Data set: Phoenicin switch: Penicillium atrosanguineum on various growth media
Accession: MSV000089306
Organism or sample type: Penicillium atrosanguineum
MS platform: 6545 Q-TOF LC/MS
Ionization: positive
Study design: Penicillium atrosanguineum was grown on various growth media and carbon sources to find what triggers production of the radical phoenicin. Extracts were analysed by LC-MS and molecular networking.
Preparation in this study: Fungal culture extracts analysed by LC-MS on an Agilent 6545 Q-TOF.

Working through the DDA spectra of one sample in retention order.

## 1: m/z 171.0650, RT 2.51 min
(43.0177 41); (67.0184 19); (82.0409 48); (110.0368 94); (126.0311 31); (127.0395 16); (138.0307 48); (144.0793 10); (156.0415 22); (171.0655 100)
Likely formula C8H10O4 ([M+H]+, ion C8H11O4+). (p = 0.98).
Candidates for C8H10O4 [M+H]+, with the chance of each: 2,3-dimethoxy-6-methylpyran-4-one, COc1oc(C)cc(=O)c1OC, p=23%; 3,5-dimethoxy-2-methylpyran-4-one, COc1coc(C)c(OC)c1=O, p=12%; COc1c(C)oc(C)c(O)c1=O (in silico), p=3%; something else, p=62%
Annotated peaks: m/z 171.0655 C8H11O4+ (precursor); m/z 156.0415 C7H8O4+•; m/z 138.0307 C7H6O3+•; m/z 127.0395 C6H7O3+ (loss of C2H4O); m/z 126.0311 C6H6O3+•; m/z 110.0368 C6H6O2+•; m/z 67.0184 C4H3O+ (loss of C4H8O3); m/z 43.0177 C2H3O+ (loss of C6H8O3)

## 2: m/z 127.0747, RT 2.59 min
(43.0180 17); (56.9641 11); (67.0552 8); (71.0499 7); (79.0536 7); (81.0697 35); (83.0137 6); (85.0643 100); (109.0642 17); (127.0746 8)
Likely formula C7H10O2 ([M+H]+, ion C7H11O2+). (p = 0.94).
Annotated peaks: m/z 127.0746 C7H11O2+ (precursor); m/z 109.0642 C7H9O+ (loss of H2O); m/z 85.0643 C5H9O+ (loss of C2H2O); m/z 81.0697 C6H9+ (loss of CH2O2); m/z 79.0536 C6H7+ (loss of CH4O2); m/z 71.0499 C4H7O+ (loss of C3H4O); m/z 43.0180 C2H3O+ (loss of C5H8O)

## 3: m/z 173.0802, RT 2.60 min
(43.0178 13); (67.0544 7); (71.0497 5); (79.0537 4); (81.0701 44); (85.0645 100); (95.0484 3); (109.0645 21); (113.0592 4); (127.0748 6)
Ion formula C8H13O4+; adduct and structure open. (p = 1.00).
Annotated peaks: m/z 127.0748 C7H11O2+ (loss of CH2O2); m/z 113.0592 C6H9O2+ (loss of C2H4O2); m/z 109.0645 C7H9O+ (loss of CH2O2 + H2O); m/z 85.0645 C5H9O+ (loss of C3H4O3); m/z 81.0701 C6H9+ (loss of C2H4O4); m/z 79.0537 C6H7+ (loss of C2H6O4); m/z 71.0497 C4H7O+ (loss of C4H6O3); m/z 67.0544 C5H7+ (loss of C3H6O4); m/z 43.0178 C2H3O+ (loss of C6H10O3)

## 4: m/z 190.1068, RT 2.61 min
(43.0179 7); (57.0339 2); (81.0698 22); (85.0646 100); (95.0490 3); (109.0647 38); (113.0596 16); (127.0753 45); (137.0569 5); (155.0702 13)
Ion formula C8H16NO4+; adduct and structure open. (p = 1.00).
Annotated peaks: m/z 155.0702 C8H11O3+ (loss of H2O + NH3); m/z 127.0753 C7H11O2+ (loss of CH5NO2); m/z 113.0596 C6H9O2+ (loss of C2H7NO2); m/z 109.0647 C7H9O+ (loss of CH7NO3); m/z 85.0646 C5H9O+ (loss of C3H7NO3); m/z 81.0698 C6H9+ (loss of C2H7NO4); m/z 43.0179 C2H3O+ (loss of C6H13NO3)

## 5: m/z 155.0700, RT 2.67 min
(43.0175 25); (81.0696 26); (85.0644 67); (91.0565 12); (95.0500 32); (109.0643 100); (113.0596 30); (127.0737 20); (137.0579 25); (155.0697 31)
Ion formula C8H11O3+; adduct and structure open. (p = 0.99).
Annotated peaks: m/z 155.0697 C8H11O3+ (precursor); m/z 113.0596 C6H9O2+ (loss of C2H2O); m/z 109.0643 C7H9O+ (loss of CH2O2); m/z 85.0644 C5H9O+ (loss of C3H2O2); m/z 81.0696 C6H9+ (loss of C2H2O3); m/z 43.0175 C2H3O+ (loss of C6H8O2)

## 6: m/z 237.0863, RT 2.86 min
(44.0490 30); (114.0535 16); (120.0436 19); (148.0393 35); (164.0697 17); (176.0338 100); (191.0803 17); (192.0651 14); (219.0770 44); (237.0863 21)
Ion formula C11H13N2O4+; adduct and structure open. (p = 0.99).
Annotated peaks: m/z 237.0863 C11H13N2O4+ (precursor); m/z 219.0770 C11H11N2O3+ (loss of H2O); m/z 192.0651 C10H10NO3+ (loss of CH3NO); m/z 191.0803 C10H11N2O2+ (loss of CH2O2); m/z 176.0338 C9H6NO3+ (loss of C2H7NO); m/z 164.0697 C9H10NO2+ (loss of C2H3NO2); m/z 148.0393 C8H6NO2+ (loss of C3H7NO2); m/z 120.0436 C7H6NO+ (loss of C4H7NO3); m/z 44.0490 C2H6N+ (loss of C9H7NO4)

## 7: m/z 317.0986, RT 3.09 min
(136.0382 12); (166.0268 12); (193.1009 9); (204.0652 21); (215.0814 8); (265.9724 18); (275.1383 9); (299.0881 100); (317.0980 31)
Likely formula C15H18O6 ([M+Na]+, ion C15H18NaO6+). This ion alone may not settle the call. (p = 0.91).
Annotated peaks: m/z 317.0980 C15H18NaO6+ (precursor); m/z 299.0881 C15H16NaO5+ (loss of H2O); m/z 166.0268 C8H6O4+•

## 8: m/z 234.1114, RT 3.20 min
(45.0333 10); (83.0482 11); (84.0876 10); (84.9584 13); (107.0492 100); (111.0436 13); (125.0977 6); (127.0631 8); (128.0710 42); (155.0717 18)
Ion formula C13H16NO3+; adduct and structure open. (p = 0.99).
Annotated peaks: m/z 155.0717 C11H9N+•; m/z 128.0710 C6H10NO2+ (loss of C7H6O); m/z 111.0436 C6H7O2+ (loss of C7H9NO); m/z 107.0492 C7H7O+ (loss of C6H9NO2); m/z 83.0482 C5H7O+ (loss of C8H9NO2); m/z 45.0333 C2H5O+ (loss of C11H11NO2)

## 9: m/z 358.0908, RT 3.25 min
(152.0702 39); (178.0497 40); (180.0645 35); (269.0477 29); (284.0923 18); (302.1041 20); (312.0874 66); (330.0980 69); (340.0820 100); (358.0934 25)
Likely formula C18H15NO7 ([M+H]+, ion C18H16NO7+). (p = 0.90).
Annotated peaks: m/z 358.0934 C18H16NO7+ (precursor); m/z 340.0820 C18H14NO6+ (loss of H2O); m/z 180.0645 C9H10NO3+ (loss of C9H6O4); m/z 178.0497 C9H8NO3+ (loss of C9H8O4); m/z 152.0702 C8H10NO2+

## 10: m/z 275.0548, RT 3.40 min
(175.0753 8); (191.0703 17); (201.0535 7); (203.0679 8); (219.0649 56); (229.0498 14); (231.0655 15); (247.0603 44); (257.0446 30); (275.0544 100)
Ion formula probably C14H11O6+. (p = 0.80).
Annotated peaks: m/z 275.0544 C14H11O6+ (precursor); m/z 257.0446 C14H9O5+ (loss of H2O); m/z 247.0603 C13H11O5+ (loss of CO); m/z 231.0655 C13H11O4+ (loss of CO2); m/z 229.0498 C13H9O4+ (loss of CH2O2); m/z 219.0649 C12H11O4+ (loss of C2O2); m/z 201.0535 C12H9O3+ (loss of C2H2O3); m/z 191.0703 C11H11O3+ (loss of C3O3); m/z 175.0753 C11H11O2+ (loss of C3O4)

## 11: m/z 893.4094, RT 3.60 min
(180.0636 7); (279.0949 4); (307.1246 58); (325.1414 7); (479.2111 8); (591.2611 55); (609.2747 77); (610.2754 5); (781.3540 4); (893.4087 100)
Likely formula C39H62N6O16 ([M+Na]+, ion C39H62N6NaO16+). (p = 0.91).
Candidates for C39H62N6O16 [M+Na]+, with the chance of each: CC(=O)NC(CCCN(O)C(=O)C=C(C)CCOC(=O)C(CCCN(O)C(=O)C=C(C)CCOC(=O)C(CCCN(O)C(=O)C=C(C)CCO)NC(C)=O)NC(C)=O)C(=O)O (in silico), p=22%; something else, p=78%
Annotated peaks: m/z 893.4087 C39H62N6NaO16+ (precursor); m/z 307.1246 C10H19N4O7+; m/z 279.0949 C11H16N2NaO5+

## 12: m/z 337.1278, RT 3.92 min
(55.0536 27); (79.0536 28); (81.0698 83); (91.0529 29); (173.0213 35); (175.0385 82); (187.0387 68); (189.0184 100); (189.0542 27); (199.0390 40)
Likely formula C17H20O7 ([M+H]+, ion C17H21O7+). (p = 0.92).
Annotated peaks: m/z 189.0542 C11H9O3+ (loss of C6H12O4); m/z 187.0387 C11H7O3+ (loss of C6H14O4); m/z 175.0385 C10H7O3+ (loss of C7H14O4); m/z 81.0698 C6H9+; m/z 79.0536 C6H7+; m/z 55.0536 C4H7+
